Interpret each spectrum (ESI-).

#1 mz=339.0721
• 59.014 — 2
• 105.034 — 3 [C7H5O-]
• 133.030 — 7 [C8H5O2-]
• 177.019 — 100 [C9H5O4-]
• 178.023 — 5
• 339.072 — 13 [C15H15O9- precursor]
Best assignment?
[M-H]- of Esculin (C15H16O9); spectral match. O1C(CO)C(O)C(O)C(O)C1Oc1cc2ccc(=O)oc2cc1O The isomer Cichoriin (O=c1ccc2cc(O)c(OC3OC(CO)C(O)C(O)C3O)cc2o1) fits about as well. Belongs to Coumarins and derivatives. CE 27.5.

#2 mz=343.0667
• 85.030 — 8 [C4H5O2-]
• 93.035 — 3 [C6H5O-]
• 125.024 — 2 [C6H5O3-]
• 127.040 — 2 [C6H7O3-]
• 169.014 — 4 [C7H5O5- gallate]
• 191.056 — 100 [C7H11O6- quinate]
• 192.060 — 4
• 343.067 — 5 [C14H15O10- precursor]
What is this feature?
[M-H]- of Theogallin (C14H16O10); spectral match. O=C(OC1CC(O)(C(=O)O)CC(O)C1O)c1cc(O)c(O)c(O)c1. Class: Organic oxygen compounds / Organooxygen compounds. CE 27.5.

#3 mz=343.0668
• 59.014 — 2
• 85.029 — 9 [C4H5O2-]
• 87.009 — 2
• 93.035 — 3 [C6H5O-]
• 127.040 — 2 [C6H7O3-]
• 169.014 — 4 [C7H5O5- gallate]
• 191.056 — 100 [C7H11O6- quinate]
• 192.059 — 4
• 343.068 — 5 [C14H15O10- precursor]
Annotation?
Putatively Theogallin (C14H16O10, [M-H]-): O=C(OC1CC(O)(C(=O)O)CC(O)C1O)c1cc(O)c(O)c(O)c1. Class: Organic oxygen compounds > Organooxygen compounds. CE 27.5.

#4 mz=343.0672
• 59.014 — 4 [C2H3O2-]
• 89.024 — 19 [C3H5O3-]
• 109.030 — 8 [C6H5O2-]
• 121.029 — 3
• 135.045 — 5 [C8H7O2-]
• 137.061 — 5 [C8H9O2-]
• 152.012 — 15 [C7H4O4-•]
• 163.076 — 3
• 164.012 — 19
• 166.027 — 9
• 169.014 — 3
• 177.019 — 4
• 180.006 — 5
• 180.080 — 3
• 181.051 — 11 [C9H9O4-]
• 181.087 — 11 [C10H13O3-]
• 191.056 — 11 [C7H11O6-]
• 193.015 — 10 [C9H5O5-]
• 194.022 — 25 [C9H6O5-•]
• 208.001 — 85
• 209.006 — 5
• 209.045 — 7 [C10H9O5-]
• 221.009 — 4
• 223.025 — 100 [C10H7O6-]
• 224.028 — 6
• 255.103 — 5
• 265.035 — 6 [C12H9O7- loss of C2H6O3]
• 343.068 — 4 [C14H15O10- precursor]
What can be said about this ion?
C14H15O10-; most likely C14H16O10 as [M-H]-. No structure assigned. CE 27.5.
Ranked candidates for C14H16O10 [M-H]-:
  COc1c(O)c(O)c(O)c2c1C1OC(CO)C(O)C(O)C1OC2=O: 0.28
  something else: 0.72

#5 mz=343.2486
• 59.014 — 3 [C2H3O2-]
• 66.034 — 1
• 83.050 — 1 [C5H7O-]
• 99.081 — 11 [C6H11O-]
• 121.029 — 2 [C7H5O2-]
• 121.102 — 1 [C9H13-]
• 125.098 — 2 [C8H13O-]
• 137.097 — 2 [C9H13O-]
• 171.103 — 10 [C9H15O3-]
• 191.056 — 2
• 193.123 — 16
• 211.134 — 3 [C12H19O3-]
• 225.150 — 21 [C13H21O3-]
• 226.153 — 2
• 243.160 — 9 [C13H23O4-]
• 244.163 — 1
• 293.212 — 1 [C18H29O3- loss of CH6O2]
• 313.037 — 1
• 328.058 — 2
• 329.078 — 1
• 343.249 — 100 [C19H35O5- precursor]
Best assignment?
C19H35O5-; most likely C19H36O5 as [M-H]-. No structure assigned. Class: Fatty Acyls. CE 27.5.
Ranked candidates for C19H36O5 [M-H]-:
  9,13-dihydroxy-12-methoxyoctadec-10-enoic acid, CCCCCC(O)C(C=CC(O)CCCCCCCC(=O)O)OC: 0.30
  9,13-dihydroxy-10-methoxyoctadec-11-enoic acid, CCCCCC(O)C=CC(OC)C(O)CCCCCCCC(=O)O: 0.05
  12,13-dihydroxy-11-methoxy-9-octadecenoic acid, CCCCCC(O)C(O)C(C=CCCCCCCCC(=O)O)OC: 0.04
  something else: 0.61

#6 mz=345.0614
• 59.014 — 5 [C2H3O2-]
• 93.035 — 3
• 108.022 — 16 [C6H4O2-•]
• 121.030 — 21 [C7H5O2-]
• 123.045 — 22 [C7H7O2-]
• 133.030 — 13 [C8H5O2-]
• 135.045 — 4
• 145.029 — 3
• 161.024 — 3
• 162.032 — 2
• 165.019 — 6 [C8H5O4-]
• 178.027 — 10 [C9H6O4-•]
• 185.061 — 9 [C12H9O2-]
• 186.069 — 5
• 213.056 — 2
• 214.064 — 3
• 230.022 — 2
• 241.050 — 2
• 242.058 — 15 [C14H10O4-•]
• 257.082 — 17 [C15H13O4- loss of C2O4]
• 286.048 — 12 [C15H10O6-•]
• 301.072 — 100 [C16H13O6- loss of CO2]
• 302.075 — 8
• 345.062 — 13 [C17H13O8- precursor]
What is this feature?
C17H13O8-; most likely C17H14O8 as [M-H]-. No structure assigned. CE 27.5.

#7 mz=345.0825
• 59.014 — 33 [C2H3O2-]
• 71.014 — 13 [C3H3O2-]
• 85.030 — 4
• 89.024 — 9 [C3H5O3-]
• 101.024 — 6 [C4H5O3-]
• 107.014 — 16
• 113.024 — 5 [C5H5O3-]
• 119.035 — 3
• 123.009 — 3
• 124.017 — 12 [C6H4O3-•]
• 125.024 — 2
• 137.025 — 3
• 138.032 — 6
• 139.040 — 24 [C7H7O3-]
• 166.999 — 4
• 168.006 — 16 [C7H4O5-•]
• 182.022 — 4
• 183.030 — 100 [C8H7O5-]
• 184.033 — 4
• 197.046 — 3
• 210.017 — 4
• 225.040 — 22 [C10H9O6-]
• 255.051 — 7 [C11H11O7- loss of C3H6O3]
• 285.061 — 9 [C12H13O8- loss of C2H4O2]
• 345.082 — 53 [C14H17O10- precursor]
What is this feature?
C14H17O10-; most likely C14H18O10 as [M-H]-. No structure assigned. Class: Tannins. CE 27.5.

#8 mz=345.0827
• 59.014 — 18 [C2H3O2-]
• 72.993 — 17 [C2HO3-]
• 73.029 — 19 [C3H5O2-]
• 95.014 — 9 [C5H3O2-]
• 97.030 — 14 [C5H5O2-]
• 108.022 — 33 [C6H4O2-•]
• 109.030 — 12 [C6H5O2-]
• 123.009 — 60
• 124.017 — 14 [C6H4O3-•]
• 137.025 — 13 [C7H5O3-]
• 138.032 — 22 [C7H6O3-•]
• 139.040 — 66 [C7H7O3-]
• 152.011 — 17 [C7H4O4-•]
• 161.045 — 10 [C6H9O5-]
• 165.019 — 11 [C8H5O4-]
• 166.027 — 18 [C8H6O4-•]
• 180.006 — 44
• 183.030 — 20 [C8H7O5-]
• 191.057 — 10 [C7H11O6-]
• 192.060 — 8
• 193.060 — 11
• 194.993 — 13
• 195.030 — 8 [C9H7O5-]
• 202.987 — 8
• 225.041 — 11 [C10H9O6-]
• 255.051 — 9 [C11H11O7- loss of C3H6O3]
• 330.058 — 11
• 345.082 — 100 [C14H17O10- precursor]
What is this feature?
C14H17O10-; most likely C14H18O10 as [M-H]-. No structure assigned. CE 27.5.

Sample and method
Source given for the study: Bergenia purpurascens
Acquired on: Q Exactive
Study: Reference metabolome of Bergenia purpurascens, several tissues, redundant spectra removed
